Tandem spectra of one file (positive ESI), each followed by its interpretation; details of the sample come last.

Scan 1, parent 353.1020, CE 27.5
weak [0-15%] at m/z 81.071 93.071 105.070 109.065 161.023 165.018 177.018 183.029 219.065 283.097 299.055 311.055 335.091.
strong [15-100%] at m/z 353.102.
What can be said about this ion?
Composition C20H17O6+; not identified further. Confidence 1.00.
Fragment ions: m/z 81.071 C6H9+ | m/z 93.071 C7H9+ | m/z 105.070 C8H9+ | m/z 109.065 C7H9O+ | m/z 161.023 C9H5O3+ | m/z 165.018 C8H5O4+ | m/z 177.018 C9H5O4+ | m/z 183.029 C8H7O5+ | m/z 219.065 C12H11O4+ | m/z 283.097 C17H15O4+ loss of C3H2O2 | m/z 299.055 C16H11O6+ loss of C4H6 | m/z 335.091 C20H15O5+ loss of H2O | m/z 353.102 C20H17O6+ (precursor)

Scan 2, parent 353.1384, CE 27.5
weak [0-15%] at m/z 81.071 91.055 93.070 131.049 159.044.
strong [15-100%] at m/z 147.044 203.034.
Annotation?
Composition C21H21O5+; not identified further. Confidence 0.99.
Fragment ions: m/z 81.071 C6H9+ | m/z 91.055 C7H7+ | m/z 93.070 C7H9+ | m/z 131.049 C9H7O+ | m/z 147.044 C9H7O2+ | m/z 159.044 C10H7O2+ | m/z 203.034 C11H7O4+

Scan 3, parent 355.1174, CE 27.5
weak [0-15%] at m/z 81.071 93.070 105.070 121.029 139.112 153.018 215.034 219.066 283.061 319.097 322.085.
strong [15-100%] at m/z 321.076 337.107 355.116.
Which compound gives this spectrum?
C20H19O6+; most likely C20H18O6 as [M+H]+. No structure assigned. Confidence 0.92.
Fragment ions: m/z 81.071 C6H9+ | m/z 93.070 C7H9+ | m/z 105.070 C8H9+ | m/z 121.029 C7H5O2+ | m/z 153.018 C7H5O4+ | m/z 215.034 C12H7O4+ | m/z 219.066 C12H11O4+ | m/z 283.061 C16H11O5+ loss of C4H8O | m/z 319.097 C20H15O4+ loss of 2 H2O | m/z 321.076 C19H13O5+ loss of CH6O | m/z 337.107 C20H17O5+ loss of H2O | m/z 355.116 C20H19O6+ (precursor)

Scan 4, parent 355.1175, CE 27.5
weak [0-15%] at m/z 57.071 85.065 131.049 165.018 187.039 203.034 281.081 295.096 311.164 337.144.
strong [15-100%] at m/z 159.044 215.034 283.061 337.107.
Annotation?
Composition C20H19O6+; not identified further. Confidence 0.98.
Fragment ions: m/z 57.071 C4H9+ | m/z 85.065 C5H9O+ | m/z 131.049 C9H7O+ | m/z 159.044 C10H7O2+ | m/z 165.018 C8H5O4+ | m/z 187.039 C11H7O3+ | m/z 203.034 C11H7O4+ | m/z 215.034 C12H7O4+ | m/z 281.081 C17H13O4+ loss of C3H6O2 | m/z 283.061 C16H11O5+ loss of C4H8O | m/z 295.096 C18H15O4+ loss of C2H4O2 | m/z 337.107 C20H17O5+ loss of H2O

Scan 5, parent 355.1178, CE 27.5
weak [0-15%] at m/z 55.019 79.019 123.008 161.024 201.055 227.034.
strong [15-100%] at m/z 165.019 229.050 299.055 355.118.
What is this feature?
C20H19O6+; most likely C20H18O6 as [M+H]+. No structure assigned. Confidence 1.00.
Fragment ions: m/z 55.019 C3H3O+ | m/z 161.024 C9H5O3+ | m/z 165.019 C8H5O4+ | m/z 201.055 C12H9O3+ | m/z 227.034 C13H7O4+ | m/z 229.050 C13H9O4+ | m/z 299.055 C16H11O6+ loss of C4H8 | m/z 355.118 C20H19O6+ (precursor)
Structure candidates for C20H18O6 [M+H]+, most likely first: 19% Luteone, CC(C)=CCc1c(O)cc2occ(-c3ccc(O)cc3O)c(=O)c2c1O | 18% 2,3-Dehydrokievitone, CC(C)=CCc1c(O)cc(O)c2c(=O)c(-c3ccc(O)cc3O)coc12 | 63% something else

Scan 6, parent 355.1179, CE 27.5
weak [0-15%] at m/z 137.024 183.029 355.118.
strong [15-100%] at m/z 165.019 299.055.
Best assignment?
C20H19O6+; most likely C20H18O6 as [M+H]+. No structure assigned. Confidence 0.99.
Fragment ions: m/z 137.024 C7H5O3+ | m/z 165.019 C8H5O4+ | m/z 183.029 C8H7O5+ | m/z 299.055 C16H11O6+ loss of C4H8 | m/z 355.118 C20H19O6+ (precursor)
Structure candidates for C20H18O6 [M+H]+, most likely first: 35% Luteone, CC(C)=CCc1c(O)cc2occ(-c3ccc(O)cc3O)c(=O)c2c1O | 4% Artocarpesin, CC(C)=CCc1c(O)cc2oc(-c3ccc(O)cc3O)cc(=O)c2c1O | 61% something else

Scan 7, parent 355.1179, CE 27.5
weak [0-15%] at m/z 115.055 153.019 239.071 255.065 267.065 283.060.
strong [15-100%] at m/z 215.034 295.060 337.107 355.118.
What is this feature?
Composition C20H19O6+; not identified further. Confidence 1.00.
Fragment ions: m/z 115.055 C9H7+ | m/z 153.019 C7H5O4+ | m/z 215.034 C12H7O4+ | m/z 239.071 C15H11O3+ | m/z 267.065 C16H11O4+ loss of C4H8O2 | m/z 283.060 C16H11O5+ loss of C4H8O | m/z 295.060 C17H11O5+ loss of C3H8O | m/z 337.107 C20H17O5+ loss of H2O | m/z 355.118 C20H19O6+ (precursor)

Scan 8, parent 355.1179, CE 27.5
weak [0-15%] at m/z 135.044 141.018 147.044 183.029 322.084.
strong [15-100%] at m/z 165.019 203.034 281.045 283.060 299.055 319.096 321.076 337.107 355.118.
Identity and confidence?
Composition C20H19O6+; not identified further. Confidence 1.00.
Fragment ions: m/z 135.044 C8H7O2+ | m/z 141.018 C6H5O4+ | m/z 147.044 C9H7O2+ | m/z 165.019 C8H5O4+ | m/z 183.029 C8H7O5+ | m/z 203.034 C11H7O4+ | m/z 281.045 C16H9O5+ loss of C4H10O | m/z 283.060 C16H11O5+ loss of C4H8O | m/z 299.055 C16H11O6+ loss of C4H8 | m/z 319.096 C20H15O4+ loss of 2 H2O | m/z 321.076 C19H13O5+ loss of CH6O | m/z 337.107 C20H17O5+ loss of H2O | m/z 355.118 C20H19O6+ (precursor)

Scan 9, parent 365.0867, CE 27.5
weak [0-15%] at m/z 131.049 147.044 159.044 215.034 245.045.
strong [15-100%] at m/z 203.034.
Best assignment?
C17H17O9+; most likely C17H16O9 as [M+H]+. No structure assigned. Confidence 0.98.
Fragment ions: m/z 131.049 C9H7O+ | m/z 147.044 C9H7O2+ | m/z 159.044 C10H7O2+ | m/z 203.034 C11H7O4+ | m/z 245.045 C13H9O5+
Structure candidates for C17H16O9 [M+H]+, most likely first: 48% Bergaptol-O-glucopyranoside, O=c1ccc2c(OC3OC(CO)C(O)C(O)C3O)c3ccoc3cc2o1 | 52% something else

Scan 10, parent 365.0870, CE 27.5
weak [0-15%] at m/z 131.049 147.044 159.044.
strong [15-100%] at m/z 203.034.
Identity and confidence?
C17H17O9+; most likely C17H16O9 as [M+H]+. No structure assigned. Confidence 0.99.
Fragment ions: m/z 131.049 C9H7O+ | m/z 147.044 C9H7O2+ | m/z 159.044 C10H7O2+ | m/z 203.034 C11H7O4+
Structure candidates for C17H16O9 [M+H]+, most likely first: 48% Bergaptol-O-glucopyranoside, O=c1ccc2c(OC3OC(CO)C(O)C(O)C3O)c3ccoc3cc2o1 | 52% something else

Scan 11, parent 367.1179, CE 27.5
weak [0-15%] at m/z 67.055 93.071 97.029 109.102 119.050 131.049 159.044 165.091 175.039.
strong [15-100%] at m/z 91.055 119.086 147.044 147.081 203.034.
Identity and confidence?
C21H19O6+; most likely C21H18O6 as [M+H]+. No structure assigned. Confidence 0.86.
Fragment ions: m/z 67.055 C5H7+ | m/z 91.055 C7H7+ | m/z 93.071 C7H9+ | m/z 97.029 C5H5O2+ | m/z 119.050 C8H7O+ | m/z 119.086 C9H11+ | m/z 131.049 C9H7O+ | m/z 147.044 C9H7O2+ | m/z 147.081 C10H11O+ | m/z 159.044 C10H7O2+ | m/z 165.091 C10H13O2+ | m/z 175.039 C10H7O3+ | m/z 203.034 C11H7O4+
Structure candidates for C21H18O6 [M+H]+, most likely first: 42% CC(=CCOc1c2ccoc2cc2oc(=O)ccc12)CC1C=C(C)C(=O)O1 | 22% CC(=CCOc1c2occc2cc2ccc(=O)oc12)CC1C=C(C)C(=O)O1 | 36% something else

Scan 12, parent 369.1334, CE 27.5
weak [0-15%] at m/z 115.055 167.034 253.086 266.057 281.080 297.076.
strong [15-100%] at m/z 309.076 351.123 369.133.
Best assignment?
C21H21O6+; most likely C21H20O6 as [M+H]+. No structure assigned. Confidence 0.97.
Fragment ions: m/z 115.055 C9H7+ | m/z 167.034 C8H7O4+ | m/z 253.086 C16H13O3+ | m/z 297.076 C17H13O5+ loss of C4H8O | m/z 309.076 C18H13O5+ loss of C3H8O | m/z 351.123 C21H19O5+ loss of H2O | m/z 369.133 C21H21O6+ (precursor)

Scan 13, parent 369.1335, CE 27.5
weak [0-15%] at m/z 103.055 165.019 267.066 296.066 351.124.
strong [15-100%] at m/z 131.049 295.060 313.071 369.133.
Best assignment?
C21H21O6+; most likely C21H20O6 as [M+H]+. No structure assigned. Confidence 0.78.
Fragment ions: m/z 103.055 C8H7+ | m/z 131.049 C9H7O+ | m/z 165.019 C8H5O4+ | m/z 267.066 C16H11O4+ | m/z 295.060 C17H11O5+ loss of C4H10O | m/z 313.071 C17H13O6+ loss of C4H8 | m/z 351.124 C21H19O5+ loss of H2O | m/z 369.133 C21H21O6+ (precursor)

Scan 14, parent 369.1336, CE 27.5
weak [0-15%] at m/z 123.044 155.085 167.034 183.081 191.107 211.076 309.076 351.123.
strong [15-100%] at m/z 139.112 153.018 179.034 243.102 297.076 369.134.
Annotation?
Composition C21H21O6+; not identified further. Confidence 1.00.
Fragment ions: m/z 123.044 C7H7O2+ | m/z 139.112 C9H15O+ | m/z 153.018 C7H5O4+ | m/z 155.085 C12H11+ | m/z 167.034 C8H7O4+ | m/z 179.034 C9H7O4+ | m/z 183.081 C13H11O+ | m/z 191.107 C12H15O2+ | m/z 211.076 C14H11O2+ | m/z 243.102 C15H15O3+ | m/z 297.076 C17H13O5+ loss of C4H8O | m/z 309.076 C18H13O5+ loss of C3H8O | m/z 351.123 C21H19O5+ loss of H2O | m/z 369.134 C21H21O6+ (precursor)

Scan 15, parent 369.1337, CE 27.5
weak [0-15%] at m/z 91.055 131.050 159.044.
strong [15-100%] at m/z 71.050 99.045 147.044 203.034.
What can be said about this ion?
C21H21O6+; most likely C21H20O6 as [M+H]+. No structure assigned. Confidence 0.95.
Fragment ions: m/z 71.050 C4H7O+ | m/z 91.055 C7H7+ | m/z 99.045 C5H7O2+ | m/z 131.050 C9H7O+ | m/z 147.044 C9H7O2+ | m/z 159.044 C10H7O2+ | m/z 203.034 C11H7O4+
Structure candidates for C21H20O6 [M+H]+, most likely first: 21% CC(=CCOc1c2ccoc2cc2oc(=O)ccc12)CC1CC(C)C(=O)O1 | 79% something else

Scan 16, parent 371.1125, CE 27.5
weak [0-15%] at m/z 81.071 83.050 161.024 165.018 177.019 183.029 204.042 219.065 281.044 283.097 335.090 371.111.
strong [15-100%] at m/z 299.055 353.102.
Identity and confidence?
Composition C20H19O7+; not identified further. Confidence 1.00.
Fragment ions: m/z 83.050 C5H7O+ | m/z 165.018 C8H5O4+ | m/z 177.019 C9H5O4+ | m/z 219.065 C12H11O4+ | m/z 281.044 C16H9O5+ loss of C4H10O2 | m/z 283.097 C17H15O4+ loss of C3H4O3 | m/z 299.055 C16H11O6+ loss of C4H8O | m/z 353.102 C20H17O6+ loss of H2O | m/z 371.111 C20H19O7+ (precursor)

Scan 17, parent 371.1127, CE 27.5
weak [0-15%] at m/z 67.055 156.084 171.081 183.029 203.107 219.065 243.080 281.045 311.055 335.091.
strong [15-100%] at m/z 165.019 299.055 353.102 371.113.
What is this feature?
Composition C20H19O7+; not identified further. Confidence 1.00.
Fragment ions: m/z 67.055 C5H7+ | m/z 165.019 C8H5O4+ | m/z 171.081 C12H11O+ | m/z 183.029 C8H7O5+ | m/z 203.107 C13H15O2+ | m/z 219.065 C12H11O4+ | m/z 243.080 C18H11O+ | m/z 281.045 C16H9O5+ loss of C4H10O2 | m/z 299.055 C16H11O6+ loss of C4H8O | m/z 311.055 C17H11O6+ loss of C3H8O | m/z 353.102 C20H17O6+ loss of H2O | m/z 371.113 C20H19O7+ (precursor)

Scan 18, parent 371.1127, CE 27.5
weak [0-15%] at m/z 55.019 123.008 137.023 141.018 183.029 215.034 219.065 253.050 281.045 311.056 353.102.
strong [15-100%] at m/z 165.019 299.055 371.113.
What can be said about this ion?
Composition C20H19O7+; not identified further. Confidence 1.00.
Fragment ions: m/z 55.019 C3H3O+ | m/z 137.023 C7H5O3+ | m/z 141.018 C6H5O4+ | m/z 165.019 C8H5O4+ | m/z 183.029 C8H7O5+ | m/z 215.034 C12H7O4+ | m/z 219.065 C12H11O4+ | m/z 253.050 C15H9O4+ | m/z 281.045 C16H9O5+ loss of C4H10O2 | m/z 299.055 C16H11O6+ loss of C4H8O | m/z 311.056 C17H11O6+ loss of C3H8O | m/z 353.102 C20H17O6+ loss of H2O | m/z 371.113 C20H19O7+ (precursor)

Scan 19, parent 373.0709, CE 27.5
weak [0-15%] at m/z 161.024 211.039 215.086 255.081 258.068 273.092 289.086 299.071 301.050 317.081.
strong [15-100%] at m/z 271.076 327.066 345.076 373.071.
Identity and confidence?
Composition C22H13O6+; not identified further. Confidence 1.00.
Fragment ions: m/z 161.024 C9H5O3+ | m/z 211.039 C13H7O3+ | m/z 255.081 C19H11O+ | m/z 271.076 C19H11O2+ | m/z 273.092 C19H13O2+ loss of C3O4 | m/z 289.086 C19H13O3+ loss of C3O3 | m/z 299.071 C20H11O3+ loss of C2H2O3 | m/z 317.081 C20H13O4+ loss of C2O2 | m/z 327.066 C21H11O4+ loss of CH2O2 | m/z 345.076 C21H13O5+ loss of CO | m/z 373.071 C22H13O6+ (precursor)

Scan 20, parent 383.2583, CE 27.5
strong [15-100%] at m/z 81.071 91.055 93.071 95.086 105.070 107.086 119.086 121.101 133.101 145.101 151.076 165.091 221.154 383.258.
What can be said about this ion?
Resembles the [M+H-H2O]+ spectrum of 5-[2-(furan-3-yl)ethyl]-8-hydroxy-5,6,8a-trimethyl-3,4,4a,6,7,8-hexahydronaphthalene-1-carboxylic acid (CC1CC(O)C2(C)C(C(=O)O)=CCCC2C1(C)CCc1ccoc1, m/z 315.1955); the precursor differs by +C5H8. That gives C25H35O3+. The link is tentative.
Fragment ions: m/z 81.071 C6H9+ | m/z 91.055 C7H7+ | m/z 93.071 C7H9+ | m/z 95.086 C7H11+ | m/z 105.070 C8H9+ | m/z 107.086 C8H11+ | m/z 119.086 C9H11+ | m/z 121.101 C9H13+ | m/z 133.101 C10H13+ | m/z 145.101 C11H13+ | m/z 383.258 C25H35O3+ (precursor)

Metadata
Source given for the study: Ficus carica
MS platform: Q Exactive
Project: Reference metabolome of Ficus carica, several tissues, redundant spectra removed
